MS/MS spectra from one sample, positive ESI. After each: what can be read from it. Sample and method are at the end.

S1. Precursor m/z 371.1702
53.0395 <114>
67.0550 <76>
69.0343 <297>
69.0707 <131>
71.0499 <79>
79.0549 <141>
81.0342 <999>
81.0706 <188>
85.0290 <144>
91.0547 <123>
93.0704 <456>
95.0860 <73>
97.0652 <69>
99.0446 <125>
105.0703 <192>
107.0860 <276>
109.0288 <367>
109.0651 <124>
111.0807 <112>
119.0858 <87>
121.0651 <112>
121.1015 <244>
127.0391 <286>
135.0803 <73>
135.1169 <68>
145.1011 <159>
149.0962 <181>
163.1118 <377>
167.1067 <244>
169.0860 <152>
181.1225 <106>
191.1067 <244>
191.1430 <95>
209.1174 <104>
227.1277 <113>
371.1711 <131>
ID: The ion is C18H27O8+. CE 27.5.
Peak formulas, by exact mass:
  53.0395 = C4H5+
  67.0550 = C5H7+
  69.0343 = C4H5O+
  69.0707 = C5H9+
  71.0499 = C4H7O+
  79.0549 = C6H7+
  81.0342 = C5H5O+
  81.0706 = C6H9+
  85.0290 = C4H5O2+
  91.0547 = C7H7+
  93.0704 = C7H9+
  95.0860 = C7H11+
  97.0652 = C6H9O+
  99.0446 = C5H7O2+
  105.0703 = C8H9+
  107.0860 = C8H11+
  109.0288 = C6H5O2+
  109.0651 = C7H9O+
  111.0807 = C7H11O+
  119.0858 = C9H11+
  121.0651 = C8H9O+
  121.1015 = C9H13+
  127.0391 = C6H7O3+
  135.0803 = C9H11O+
  135.1169 = C10H15+
  145.1011 = C11H13+
  149.0962 = C10H13O+
  163.1118 = C11H15O+
  167.1067 = C10H15O2+
  169.0860 = C9H13O3+
  181.1225 = C11H17O2+
  191.1067 = C12H15O2+
  191.1430 = C13H19O+
  209.1174 = C12H17O3+
  227.1277 = C12H19O4+
  371.1711 = C18H27O8+ precursor

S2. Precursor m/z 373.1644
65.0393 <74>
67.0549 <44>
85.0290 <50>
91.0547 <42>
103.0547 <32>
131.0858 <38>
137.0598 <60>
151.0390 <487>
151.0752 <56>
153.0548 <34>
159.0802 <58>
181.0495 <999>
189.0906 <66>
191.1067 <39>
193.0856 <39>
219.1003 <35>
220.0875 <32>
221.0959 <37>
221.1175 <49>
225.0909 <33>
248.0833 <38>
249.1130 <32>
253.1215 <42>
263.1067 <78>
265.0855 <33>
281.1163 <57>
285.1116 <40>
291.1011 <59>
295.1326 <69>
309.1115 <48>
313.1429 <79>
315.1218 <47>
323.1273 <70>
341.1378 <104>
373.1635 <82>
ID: The ion is C21H25O6+. CE 27.5.
Peak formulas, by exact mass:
  65.0393 = C5H5+
  67.0549 = C5H7+
  85.0290 = C4H5O2+
  91.0547 = C7H7+
  137.0598 = C8H9O2+
  151.0390 = C8H7O3+
  151.0752 = C9H11O2+
  159.0802 = C11H11O+
  181.0495 = C9H9O4+
  189.0906 = C12H13O2+
  221.1175 = C13H17O3+
  263.1067 = C18H15O2+
  285.1116 = C17H17O4+
  291.1011 = C19H15O3+
  295.1326 = C19H19O3+
  309.1115 = C19H17O4+
  313.1429 = C19H21O4+
  323.1273 = C20H19O4+
  341.1378 = C20H21O5+
  373.1635 = C21H25O6+ precursor

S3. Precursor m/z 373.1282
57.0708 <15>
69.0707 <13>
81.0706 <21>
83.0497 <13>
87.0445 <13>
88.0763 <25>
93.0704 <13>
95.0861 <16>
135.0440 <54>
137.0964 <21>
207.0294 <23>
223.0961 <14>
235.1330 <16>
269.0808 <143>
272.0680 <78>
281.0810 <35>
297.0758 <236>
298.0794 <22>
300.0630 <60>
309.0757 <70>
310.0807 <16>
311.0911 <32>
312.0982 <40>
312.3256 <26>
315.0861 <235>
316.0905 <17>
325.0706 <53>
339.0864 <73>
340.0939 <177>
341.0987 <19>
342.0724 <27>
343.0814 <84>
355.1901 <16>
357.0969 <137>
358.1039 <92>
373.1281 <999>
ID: C20H21O7+; most likely C20H20O7 as [M+H]+. No structure assigned. Likely class: Flavonoids. CE 27.5.
Peak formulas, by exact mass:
  57.0708 = C4H9+
  69.0707 = C5H9+
  81.0706 = C6H9+
  83.0497 = C5H7O+
  87.0445 = C4H7O2+
  93.0704 = C7H9+
  95.0861 = C7H11+
  135.0440 = C8H7O2+
  137.0964 = C9H13O+
  207.0294 = C10H7O5+
  223.0961 = C12H15O4+
  269.0808 = C16H13O4+
  272.0680 = C15H12O5+•
  281.0810 = C17H13O4+
  297.0758 = C17H13O5+
  300.0630 = C16H12O6+•
  309.0757 = C18H13O5+
  311.0911 = C18H15O5+
  315.0861 = C17H15O6+
  325.0706 = C18H13O6+
  339.0864 = C19H15O6+
  340.0939 = C19H16O6+•
  343.0814 = C18H15O7+
  357.0969 = C19H17O7+
  358.1039 = C19H18O7+•
  373.1281 = C20H21O7+ precursor

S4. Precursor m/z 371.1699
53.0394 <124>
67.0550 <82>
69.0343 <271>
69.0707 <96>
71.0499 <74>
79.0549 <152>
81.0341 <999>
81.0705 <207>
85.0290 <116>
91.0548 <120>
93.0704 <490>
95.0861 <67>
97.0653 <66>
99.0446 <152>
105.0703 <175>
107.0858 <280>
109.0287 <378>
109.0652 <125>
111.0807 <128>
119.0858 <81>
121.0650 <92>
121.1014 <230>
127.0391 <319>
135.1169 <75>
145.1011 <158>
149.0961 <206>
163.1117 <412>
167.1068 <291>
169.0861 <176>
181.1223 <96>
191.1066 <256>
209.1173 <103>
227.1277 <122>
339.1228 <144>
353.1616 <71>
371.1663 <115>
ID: The ion is C18H27O8+. CE 27.5.
Peak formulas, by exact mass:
  53.0394 = C4H5+
  67.0550 = C5H7+
  69.0343 = C4H5O+
  69.0707 = C5H9+
  71.0499 = C4H7O+
  79.0549 = C6H7+
  81.0341 = C5H5O+
  81.0705 = C6H9+
  85.0290 = C4H5O2+
  91.0548 = C7H7+
  93.0704 = C7H9+
  95.0861 = C7H11+
  97.0653 = C6H9O+
  99.0446 = C5H7O2+
  105.0703 = C8H9+
  107.0858 = C8H11+
  109.0287 = C6H5O2+
  109.0652 = C7H9O+
  111.0807 = C7H11O+
  119.0858 = C9H11+
  121.0650 = C8H9O+
  121.1014 = C9H13+
  127.0391 = C6H7O3+
  135.1169 = C10H15+
  145.1011 = C11H13+
  149.0961 = C10H13O+
  163.1117 = C11H15O+
  167.1068 = C10H15O2+
  169.0861 = C9H13O3+
  181.1223 = C11H17O2+
  191.1066 = C12H15O2+
  209.1173 = C12H17O3+
  227.1277 = C12H19O4+
  371.1663 = C18H27O8+ precursor

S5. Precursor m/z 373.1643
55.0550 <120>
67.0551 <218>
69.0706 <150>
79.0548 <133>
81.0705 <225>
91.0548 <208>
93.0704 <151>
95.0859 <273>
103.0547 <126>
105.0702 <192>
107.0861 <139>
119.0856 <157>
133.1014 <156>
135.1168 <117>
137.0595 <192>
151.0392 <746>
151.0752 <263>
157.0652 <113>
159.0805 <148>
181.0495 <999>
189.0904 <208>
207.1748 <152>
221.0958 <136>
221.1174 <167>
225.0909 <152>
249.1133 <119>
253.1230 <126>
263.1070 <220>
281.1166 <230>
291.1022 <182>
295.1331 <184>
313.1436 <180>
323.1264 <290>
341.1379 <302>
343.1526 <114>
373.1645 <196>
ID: The ion is C21H25O6+. CE 27.5.
Peak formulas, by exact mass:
  55.0550 = C4H7+
  67.0551 = C5H7+
  69.0706 = C5H9+
  79.0548 = C6H7+
  81.0705 = C6H9+
  91.0548 = C7H7+
  93.0704 = C7H9+
  95.0859 = C7H11+
  103.0547 = C8H7+
  105.0702 = C8H9+
  107.0861 = C8H11+
  119.0856 = C9H11+
  133.1014 = C10H13+
  135.1168 = C10H15+
  137.0595 = C8H9O2+
  151.0392 = C8H7O3+
  151.0752 = C9H11O2+
  157.0652 = C11H9O+
  159.0805 = C11H11O+
  181.0495 = C9H9O4+
  189.0904 = C12H13O2+
  221.0958 = C16H13O+
  221.1174 = C13H17O3+
  225.0909 = C15H13O2+
  249.1133 = C14H17O4+
  253.1230 = C17H17O2+
  263.1070 = C18H15O2+
  281.1166 = C18H17O3+
  291.1022 = C19H15O3+
  295.1331 = C19H19O3+
  313.1436 = C19H21O4+
  341.1379 = C20H21O5+
  373.1645 = C21H25O6+ precursor

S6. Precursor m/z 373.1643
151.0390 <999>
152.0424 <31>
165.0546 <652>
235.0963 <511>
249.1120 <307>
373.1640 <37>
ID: The ion is C21H25O6+. Likely class: Dibenzylbutane lignans. CE 27.5.
Peak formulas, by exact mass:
  151.0390 = C8H7O3+
  165.0546 = C9H9O3+
  235.0963 = C13H15O4+
  249.1120 = C14H17O4+
  373.1640 = C21H25O6+ precursor

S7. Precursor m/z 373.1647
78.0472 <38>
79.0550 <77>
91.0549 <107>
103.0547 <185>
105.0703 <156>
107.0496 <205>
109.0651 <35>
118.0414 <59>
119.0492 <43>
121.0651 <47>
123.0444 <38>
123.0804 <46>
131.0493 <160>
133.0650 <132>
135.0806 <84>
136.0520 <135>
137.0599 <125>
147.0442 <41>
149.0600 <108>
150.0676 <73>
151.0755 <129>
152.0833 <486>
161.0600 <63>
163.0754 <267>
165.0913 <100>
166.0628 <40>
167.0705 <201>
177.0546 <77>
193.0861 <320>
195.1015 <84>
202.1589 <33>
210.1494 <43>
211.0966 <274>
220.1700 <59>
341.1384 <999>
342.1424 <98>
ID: The ion is C21H25O6+. CE 27.5.
Peak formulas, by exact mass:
  79.0550 = C6H7+
  91.0549 = C7H7+
  103.0547 = C8H7+
  105.0703 = C8H9+
  107.0496 = C7H7O+
  119.0492 = C8H7O+
  121.0651 = C8H9O+
  123.0804 = C8H11O+
  131.0493 = C9H7O+
  133.0650 = C9H9O+
  135.0806 = C9H11O+
  136.0520 = C8H8O2+•
  137.0599 = C8H9O2+
  147.0442 = C9H7O2+
  149.0600 = C9H9O2+
  151.0755 = C9H11O2+
  152.0833 = C9H12O2+•
  161.0600 = C10H9O2+
  163.0754 = C10H11O2+
  165.0913 = C10H13O2+
  167.0705 = C9H11O3+
  177.0546 = C10H9O3+
  193.0861 = C11H13O3+
  195.1015 = C11H15O3+
  211.0966 = C11H15O4+
  341.1384 = C20H21O5+

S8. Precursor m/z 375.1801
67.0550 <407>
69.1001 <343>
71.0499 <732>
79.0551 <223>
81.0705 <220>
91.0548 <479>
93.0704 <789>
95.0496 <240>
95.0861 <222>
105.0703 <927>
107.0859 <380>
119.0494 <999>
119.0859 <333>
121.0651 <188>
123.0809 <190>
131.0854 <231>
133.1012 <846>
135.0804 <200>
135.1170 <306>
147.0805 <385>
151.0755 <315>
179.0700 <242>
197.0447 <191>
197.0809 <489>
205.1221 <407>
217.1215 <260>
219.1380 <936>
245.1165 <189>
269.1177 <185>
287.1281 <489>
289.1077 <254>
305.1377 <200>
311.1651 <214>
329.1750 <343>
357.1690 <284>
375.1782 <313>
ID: The ion is C21H27O6+. CE 27.5.
Peak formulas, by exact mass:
  67.0550 = C5H7+
  71.0499 = C4H7O+
  79.0551 = C6H7+
  81.0705 = C6H9+
  91.0548 = C7H7+
  93.0704 = C7H9+
  95.0496 = C6H7O+
  95.0861 = C7H11+
  105.0703 = C8H9+
  107.0859 = C8H11+
  119.0494 = C8H7O+
  119.0859 = C9H11+
  121.0651 = C8H9O+
  123.0809 = C8H11O+
  131.0854 = C10H11+
  133.1012 = C10H13+
  135.0804 = C9H11O+
  135.1170 = C10H15+
  147.0805 = C10H11O+
  151.0755 = C9H11O2+
  179.0700 = C10H11O3+
  197.0447 = C9H9O5+
  197.0809 = C10H13O4+
  205.1221 = C13H17O2+
  219.1380 = C14H19O2+
  269.1177 = C17H17O3+
  287.1281 = C17H19O4+
  289.1077 = C16H17O5+
  305.1377 = C17H21O5+
  311.1651 = C20H23O3+
  329.1750 = C20H25O4+
  357.1690 = C21H25O5+
  375.1782 = C21H27O6+ precursor

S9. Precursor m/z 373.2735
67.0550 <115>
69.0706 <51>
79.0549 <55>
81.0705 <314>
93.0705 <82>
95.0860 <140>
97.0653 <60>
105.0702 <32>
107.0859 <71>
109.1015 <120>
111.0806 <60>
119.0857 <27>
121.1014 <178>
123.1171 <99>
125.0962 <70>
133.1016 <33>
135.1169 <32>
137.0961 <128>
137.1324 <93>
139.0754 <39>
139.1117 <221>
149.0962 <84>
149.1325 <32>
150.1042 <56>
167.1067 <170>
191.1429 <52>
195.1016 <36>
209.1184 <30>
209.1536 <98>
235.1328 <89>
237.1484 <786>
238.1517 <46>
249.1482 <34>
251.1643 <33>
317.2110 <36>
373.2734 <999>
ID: The ion is C24H37O3+. CE 27.5.
Peak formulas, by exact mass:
  67.0550 = C5H7+
  69.0706 = C5H9+
  79.0549 = C6H7+
  81.0705 = C6H9+
  93.0705 = C7H9+
  95.0860 = C7H11+
  97.0653 = C6H9O+
  105.0702 = C8H9+
  107.0859 = C8H11+
  109.1015 = C8H13+
  111.0806 = C7H11O+
  121.1014 = C9H13+
  123.1171 = C9H15+
  125.0962 = C8H13O+
  133.1016 = C10H13+
  135.1169 = C10H15+
  137.0961 = C9H13O+
  137.1324 = C10H17+
  139.0754 = C8H11O2+
  139.1117 = C9H15O+
  149.0962 = C10H13O+
  149.1325 = C11H17+
  167.1067 = C10H15O2+
  191.1429 = C13H19O+
  195.1016 = C11H15O3+
  209.1536 = C13H21O2+
  235.1328 = C14H19O3+
  237.1484 = C14H21O3+
  249.1482 = C15H21O3+
  251.1643 = C15H23O3+
  317.2110 = C20H29O3+
  373.2734 = C24H37O3+ precursor

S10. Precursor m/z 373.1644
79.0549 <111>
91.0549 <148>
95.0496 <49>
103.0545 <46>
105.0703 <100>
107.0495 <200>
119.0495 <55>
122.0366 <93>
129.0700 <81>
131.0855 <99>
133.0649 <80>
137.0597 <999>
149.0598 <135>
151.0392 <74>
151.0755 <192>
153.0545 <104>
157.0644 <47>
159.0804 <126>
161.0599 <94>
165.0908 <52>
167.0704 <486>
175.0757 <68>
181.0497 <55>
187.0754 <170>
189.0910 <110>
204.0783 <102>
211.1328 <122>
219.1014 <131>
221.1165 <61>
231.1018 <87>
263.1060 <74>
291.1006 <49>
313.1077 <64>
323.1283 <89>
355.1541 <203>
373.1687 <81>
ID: The ion is C21H25O6+. CE 27.5.
Peak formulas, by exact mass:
  79.0549 = C6H7+
  91.0549 = C7H7+
  95.0496 = C6H7O+
  103.0545 = C8H7+
  105.0703 = C8H9+
  107.0495 = C7H7O+
  119.0495 = C8H7O+
  129.0700 = C10H9+
  131.0855 = C10H11+
  133.0649 = C9H9O+
  137.0597 = C8H9O2+
  149.0598 = C9H9O2+
  151.0392 = C8H7O3+
  151.0755 = C9H11O2+
  153.0545 = C8H9O3+
  157.0644 = C11H9O+
  159.0804 = C11H11O+
  161.0599 = C10H9O2+
  165.0908 = C10H13O2+
  167.0704 = C9H11O3+
  175.0757 = C11H11O2+
  181.0497 = C9H9O4+
  187.0754 = C12H11O2+
  189.0910 = C12H13O2+
  204.0783 = C12H12O3+•
  211.1328 = C12H19O3+
  219.1014 = C13H15O3+
  231.1018 = C14H15O3+
  263.1060 = C18H15O2+
  313.1077 = C18H17O5+
  323.1283 = C20H19O4+
  355.1541 = C21H23O5+
  373.1687 = C21H25O6+ precursor

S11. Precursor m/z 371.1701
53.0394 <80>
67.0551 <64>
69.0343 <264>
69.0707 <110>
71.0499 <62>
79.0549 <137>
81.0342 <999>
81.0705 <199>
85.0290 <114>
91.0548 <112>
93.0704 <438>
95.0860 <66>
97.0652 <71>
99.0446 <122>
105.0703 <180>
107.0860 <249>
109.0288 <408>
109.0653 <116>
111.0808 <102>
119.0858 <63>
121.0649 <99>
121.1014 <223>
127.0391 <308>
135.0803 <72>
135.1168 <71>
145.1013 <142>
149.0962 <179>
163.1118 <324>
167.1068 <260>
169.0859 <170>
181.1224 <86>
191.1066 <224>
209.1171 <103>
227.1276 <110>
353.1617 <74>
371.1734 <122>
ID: The ion is C18H27O8+. CE 27.5.
Peak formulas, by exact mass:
  53.0394 = C4H5+
  67.0551 = C5H7+
  69.0343 = C4H5O+
  69.0707 = C5H9+
  71.0499 = C4H7O+
  79.0549 = C6H7+
  81.0342 = C5H5O+
  81.0705 = C6H9+
  85.0290 = C4H5O2+
  91.0548 = C7H7+
  93.0704 = C7H9+
  95.0860 = C7H11+
  97.0652 = C6H9O+
  99.0446 = C5H7O2+
  105.0703 = C8H9+
  107.0860 = C8H11+
  109.0288 = C6H5O2+
  109.0653 = C7H9O+
  111.0808 = C7H11O+
  119.0858 = C9H11+
  121.0649 = C8H9O+
  121.1014 = C9H13+
  127.0391 = C6H7O3+
  135.0803 = C9H11O+
  135.1168 = C10H15+
  145.1013 = C11H13+
  149.0962 = C10H13O+
  163.1118 = C11H15O+
  167.1068 = C10H15O2+
  169.0859 = C9H13O3+
  181.1224 = C11H17O2+
  191.1066 = C12H15O2+
  209.1171 = C12H17O3+
  227.1276 = C12H19O4+
  371.1734 = C18H27O8+ precursor

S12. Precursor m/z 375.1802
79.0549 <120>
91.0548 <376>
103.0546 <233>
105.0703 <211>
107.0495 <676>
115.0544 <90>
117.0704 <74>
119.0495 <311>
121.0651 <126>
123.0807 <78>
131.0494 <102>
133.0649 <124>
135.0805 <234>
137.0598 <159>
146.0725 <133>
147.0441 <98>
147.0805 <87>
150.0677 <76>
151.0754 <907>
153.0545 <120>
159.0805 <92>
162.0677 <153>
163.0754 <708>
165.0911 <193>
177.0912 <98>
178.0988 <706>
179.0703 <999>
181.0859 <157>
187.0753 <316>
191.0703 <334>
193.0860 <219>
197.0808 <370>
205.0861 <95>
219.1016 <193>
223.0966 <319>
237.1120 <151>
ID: C21H27O6+; most likely C21H26O6 as [M+H]+. No structure assigned. CE 27.5.
Peak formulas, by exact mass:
  79.0549 = C6H7+
  91.0548 = C7H7+
  103.0546 = C8H7+
  105.0703 = C8H9+
  107.0495 = C7H7O+
  115.0544 = C9H7+
  117.0704 = C9H9+
  119.0495 = C8H7O+
  121.0651 = C8H9O+
  123.0807 = C8H11O+
  131.0494 = C9H7O+
  133.0649 = C9H9O+
  135.0805 = C9H11O+
  137.0598 = C8H9O2+
  146.0725 = C10H10O+•
  147.0441 = C9H7O2+
  147.0805 = C10H11O+
  151.0754 = C9H11O2+
  153.0545 = C8H9O3+
  159.0805 = C11H11O+
  162.0677 = C10H10O2+•
  163.0754 = C10H11O2+
  165.0911 = C10H13O2+
  177.0912 = C11H13O2+
  178.0988 = C11H14O2+•
  179.0703 = C10H11O3+
  181.0859 = C10H13O3+
  187.0753 = C12H11O2+
  191.0703 = C11H11O3+
  193.0860 = C11H13O3+
  197.0808 = C10H13O4+
  205.0861 = C12H13O3+
  219.1016 = C13H15O3+
  223.0966 = C12H15O4+
  237.1120 = C13H17O4+

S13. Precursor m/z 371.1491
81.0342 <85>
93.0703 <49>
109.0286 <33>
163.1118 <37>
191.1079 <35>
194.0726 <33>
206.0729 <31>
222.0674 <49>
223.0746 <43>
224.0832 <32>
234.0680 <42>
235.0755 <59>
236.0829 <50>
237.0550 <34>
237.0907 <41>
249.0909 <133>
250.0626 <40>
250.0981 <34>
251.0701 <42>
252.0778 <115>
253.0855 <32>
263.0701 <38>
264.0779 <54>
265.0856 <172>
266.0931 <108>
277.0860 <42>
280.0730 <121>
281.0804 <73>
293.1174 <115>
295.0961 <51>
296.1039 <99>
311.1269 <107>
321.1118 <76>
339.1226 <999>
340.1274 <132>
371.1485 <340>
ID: The ion is C21H23O6+. CE 27.5.
Peak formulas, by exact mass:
  81.0342 = C5H5O+
  93.0703 = C7H9+
  235.0755 = C16H11O2+
  237.0907 = C16H13O2+
  249.0909 = C17H13O2+
  251.0701 = C16H11O3+
  252.0778 = C16H12O3+•
  265.0856 = C17H13O3+
  266.0931 = C17H14O3+•
  277.0860 = C18H13O3+
  280.0730 = C17H12O4+•
  281.0804 = C17H13O4+
  293.1174 = C19H17O3+
  295.0961 = C18H15O4+
  321.1118 = C20H17O4+
  339.1226 = C20H19O5+
  371.1485 = C21H23O6+ precursor

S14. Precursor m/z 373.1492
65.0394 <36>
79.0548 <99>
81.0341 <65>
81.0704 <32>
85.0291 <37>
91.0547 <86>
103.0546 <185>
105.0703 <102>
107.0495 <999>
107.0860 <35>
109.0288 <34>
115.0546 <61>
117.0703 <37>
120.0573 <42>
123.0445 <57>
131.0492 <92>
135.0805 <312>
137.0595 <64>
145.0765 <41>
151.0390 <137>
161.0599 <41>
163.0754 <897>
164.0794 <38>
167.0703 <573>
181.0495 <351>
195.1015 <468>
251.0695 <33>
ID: C17H25O9+; most likely C17H24O9 as [M+H]+. No structure assigned. CE 27.5.
Peak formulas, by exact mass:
  79.0548 = C6H7+
  81.0341 = C5H5O+
  91.0547 = C7H7+
  103.0546 = C8H7+
  105.0703 = C8H9+
  107.0495 = C7H7O+
  115.0546 = C9H7+
  123.0445 = C7H7O2+
  131.0492 = C9H7O+
  135.0805 = C9H11O+
  137.0595 = C8H9O2+
  151.0390 = C8H7O3+
  161.0599 = C10H9O2+
  163.0754 = C10H11O2+
  167.0703 = C9H11O3+
  181.0495 = C9H9O4+
  195.1015 = C11H15O3+

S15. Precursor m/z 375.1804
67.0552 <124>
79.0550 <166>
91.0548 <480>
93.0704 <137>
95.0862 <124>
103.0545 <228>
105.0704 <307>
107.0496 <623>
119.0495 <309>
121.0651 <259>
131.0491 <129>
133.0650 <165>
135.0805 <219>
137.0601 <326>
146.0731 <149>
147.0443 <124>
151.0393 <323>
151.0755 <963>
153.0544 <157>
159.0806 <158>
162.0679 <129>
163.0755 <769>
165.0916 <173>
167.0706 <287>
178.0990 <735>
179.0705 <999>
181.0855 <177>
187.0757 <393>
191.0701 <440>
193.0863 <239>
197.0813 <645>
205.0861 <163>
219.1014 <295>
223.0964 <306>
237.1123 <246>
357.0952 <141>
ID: The ion is C21H27O6+. CE 27.5.
Peak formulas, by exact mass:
  67.0552 = C5H7+
  79.0550 = C6H7+
  91.0548 = C7H7+
  93.0704 = C7H9+
  95.0862 = C7H11+
  103.0545 = C8H7+
  105.0704 = C8H9+
  107.0496 = C7H7O+
  119.0495 = C8H7O+
  121.0651 = C8H9O+
  131.0491 = C9H7O+
  133.0650 = C9H9O+
  135.0805 = C9H11O+
  137.0601 = C8H9O2+
  146.0731 = C10H10O+•
  147.0443 = C9H7O2+
  151.0393 = C8H7O3+
  151.0755 = C9H11O2+
  153.0544 = C8H9O3+
  159.0806 = C11H11O+
  162.0679 = C10H10O2+•
  163.0755 = C10H11O2+
  165.0916 = C10H13O2+
  167.0706 = C9H11O3+
  178.0990 = C11H14O2+•
  179.0705 = C10H11O3+
  181.0855 = C10H13O3+
  187.0757 = C12H11O2+
  191.0701 = C11H11O3+
  193.0863 = C11H13O3+
  197.0813 = C10H13O4+
  205.0861 = C12H13O3+
  219.1014 = C13H15O3+
  223.0964 = C12H15O4+
  237.1123 = C13H17O4+

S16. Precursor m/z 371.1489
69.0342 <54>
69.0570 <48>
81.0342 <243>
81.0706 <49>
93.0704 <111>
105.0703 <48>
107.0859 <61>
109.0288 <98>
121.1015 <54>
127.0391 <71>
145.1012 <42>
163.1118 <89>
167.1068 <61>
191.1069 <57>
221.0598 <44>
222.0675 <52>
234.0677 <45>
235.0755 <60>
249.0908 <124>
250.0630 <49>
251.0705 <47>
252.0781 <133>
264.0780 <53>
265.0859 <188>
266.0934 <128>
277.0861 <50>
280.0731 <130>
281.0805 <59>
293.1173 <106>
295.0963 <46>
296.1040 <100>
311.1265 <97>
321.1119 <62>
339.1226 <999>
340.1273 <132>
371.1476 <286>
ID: The ion is C21H23O6+. CE 27.5.
Peak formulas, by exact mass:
  69.0342 = C4H5O+
  81.0342 = C5H5O+
  81.0706 = C6H9+
  93.0704 = C7H9+
  105.0703 = C8H9+
  107.0859 = C8H11+
  109.0288 = C6H5O2+
  121.1015 = C9H13+
  127.0391 = C6H7O3+
  145.1012 = C11H13+
  163.1118 = C11H15O+
  167.1068 = C10H15O2+
  191.1069 = C12H15O2+
  221.0598 = C15H9O2+
  235.0755 = C16H11O2+
  249.0908 = C17H13O2+
  251.0705 = C16H11O3+
  252.0781 = C16H12O3+•
  265.0859 = C17H13O3+
  266.0934 = C17H14O3+•
  277.0861 = C18H13O3+
  280.0731 = C17H12O4+•
  281.0805 = C17H13O4+
  293.1173 = C19H17O3+
  295.0963 = C18H15O4+
  296.1040 = C18H16O4+•
  321.1119 = C20H17O4+
  339.1226 = C20H19O5+
  371.1476 = C21H23O6+ precursor

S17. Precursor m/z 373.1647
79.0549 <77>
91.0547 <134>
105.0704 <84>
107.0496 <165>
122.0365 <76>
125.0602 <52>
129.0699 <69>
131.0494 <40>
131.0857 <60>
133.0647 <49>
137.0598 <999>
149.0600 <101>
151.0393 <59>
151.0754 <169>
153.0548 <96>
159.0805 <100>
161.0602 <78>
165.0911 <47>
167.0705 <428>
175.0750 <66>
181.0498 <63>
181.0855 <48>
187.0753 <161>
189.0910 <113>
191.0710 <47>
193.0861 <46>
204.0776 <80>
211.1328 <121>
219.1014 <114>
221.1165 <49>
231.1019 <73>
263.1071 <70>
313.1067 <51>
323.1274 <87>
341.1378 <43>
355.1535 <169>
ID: The ion is C21H25O6+. CE 27.5.
Peak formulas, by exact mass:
  79.0549 = C6H7+
  91.0547 = C7H7+
  105.0704 = C8H9+
  107.0496 = C7H7O+
  125.0602 = C7H9O2+
  129.0699 = C10H9+
  131.0494 = C9H7O+
  131.0857 = C10H11+
  133.0647 = C9H9O+
  137.0598 = C8H9O2+
  149.0600 = C9H9O2+
  151.0393 = C8H7O3+
  151.0754 = C9H11O2+
  153.0548 = C8H9O3+
  159.0805 = C11H11O+
  161.0602 = C10H9O2+
  165.0911 = C10H13O2+
  167.0705 = C9H11O3+
  175.0750 = C11H11O2+
  181.0498 = C9H9O4+
  181.0855 = C10H13O3+
  187.0753 = C12H11O2+
  189.0910 = C12H13O2+
  191.0710 = C11H11O3+
  193.0861 = C11H13O3+
  211.1328 = C12H19O3+
  219.1014 = C13H15O3+
  221.1165 = C13H17O3+
  231.1019 = C14H15O3+
  263.1071 = C18H15O2+
  313.1067 = C18H17O5+
  323.1274 = C20H19O4+
  341.1378 = C20H21O5+
  355.1535 = C21H23O5+

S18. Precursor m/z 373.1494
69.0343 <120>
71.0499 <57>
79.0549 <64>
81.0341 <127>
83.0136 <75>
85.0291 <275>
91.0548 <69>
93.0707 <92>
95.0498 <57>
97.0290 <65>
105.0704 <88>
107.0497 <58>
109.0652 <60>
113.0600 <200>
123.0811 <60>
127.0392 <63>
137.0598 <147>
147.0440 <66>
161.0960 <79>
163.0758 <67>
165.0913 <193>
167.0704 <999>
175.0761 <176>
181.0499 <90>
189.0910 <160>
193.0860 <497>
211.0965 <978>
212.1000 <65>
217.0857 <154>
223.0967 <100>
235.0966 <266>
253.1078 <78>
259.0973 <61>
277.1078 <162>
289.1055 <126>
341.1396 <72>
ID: C17H25O9+; most likely C17H24O9 as [M+H]+. No structure assigned. CE 27.5.
Peak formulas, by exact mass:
  69.0343 = C4H5O+
  71.0499 = C4H7O+
  79.0549 = C6H7+
  81.0341 = C5H5O+
  83.0136 = C4H3O2+
  85.0291 = C4H5O2+
  91.0548 = C7H7+
  93.0707 = C7H9+
  95.0498 = C6H7O+
  97.0290 = C5H5O2+
  105.0704 = C8H9+
  107.0497 = C7H7O+
  109.0652 = C7H9O+
  113.0600 = C6H9O2+
  123.0811 = C8H11O+
  127.0392 = C6H7O3+
  137.0598 = C8H9O2+
  147.0440 = C9H7O2+
  161.0960 = C11H13O+
  163.0758 = C10H11O2+
  165.0913 = C10H13O2+
  167.0704 = C9H11O3+
  175.0761 = C11H11O2+
  181.0499 = C9H9O4+
  189.0910 = C12H13O2+
  193.0860 = C11H13O3+
  211.0965 = C11H15O4+
  223.0967 = C12H15O4+
  235.0966 = C13H15O4+
  253.1078 = C13H17O5+
  259.0973 = C15H15O4+
  277.1078 = C15H17O5+

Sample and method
Source given for the study: Callistemon rigidus
Instrument: Q Exactive
Title: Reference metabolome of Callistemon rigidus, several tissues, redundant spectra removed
